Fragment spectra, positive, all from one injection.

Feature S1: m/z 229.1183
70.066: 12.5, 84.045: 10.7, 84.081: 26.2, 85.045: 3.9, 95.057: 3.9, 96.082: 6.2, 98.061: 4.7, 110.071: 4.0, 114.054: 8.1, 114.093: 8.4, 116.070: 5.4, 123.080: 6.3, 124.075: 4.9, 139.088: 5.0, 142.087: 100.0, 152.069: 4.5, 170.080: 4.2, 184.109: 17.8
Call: Ion formula C10H17N2O4+; adduct and structure open. tR 0.4 min.

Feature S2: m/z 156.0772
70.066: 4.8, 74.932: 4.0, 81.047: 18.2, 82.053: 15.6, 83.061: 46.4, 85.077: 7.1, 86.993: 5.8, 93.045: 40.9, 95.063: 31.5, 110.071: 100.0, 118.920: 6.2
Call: [M+H]+, C6H9N3O2, OC(=O)C(N)Cc1cnc[nH]1, histidine [level 2]. Belongs to Carboxylic acids and derivatives. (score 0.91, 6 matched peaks). tR 0.2 min.

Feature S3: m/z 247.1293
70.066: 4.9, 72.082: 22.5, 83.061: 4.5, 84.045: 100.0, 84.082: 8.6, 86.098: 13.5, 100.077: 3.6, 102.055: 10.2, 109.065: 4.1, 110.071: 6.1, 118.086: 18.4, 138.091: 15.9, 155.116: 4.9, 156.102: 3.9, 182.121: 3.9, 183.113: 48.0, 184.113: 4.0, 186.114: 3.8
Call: Likely formula C10H18N2O5 ([M+H]+, ion C10H19N2O5+). Class: Carboxylic acids and derivatives. tR 0.4 min.
Ranked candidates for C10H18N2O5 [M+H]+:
H-glu-val-oh, CC(C)C(NC(=O)C(N)CCC(=O)O)C(=O)O, p=46%
gamma-glutamylvaline, CC(C)C(NC(=O)CCC(N)C(=O)O)C(=O)O, p=6%
none of these, p=48%

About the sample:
Sample origin: Homo sapiens
Mass spectrometer: maXis
Study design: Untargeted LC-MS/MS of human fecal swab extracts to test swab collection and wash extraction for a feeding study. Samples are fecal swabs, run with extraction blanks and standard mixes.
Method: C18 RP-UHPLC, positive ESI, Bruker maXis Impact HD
Material: feces (swab extract)
Extract: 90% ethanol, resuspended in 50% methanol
Study: feeding study
Repository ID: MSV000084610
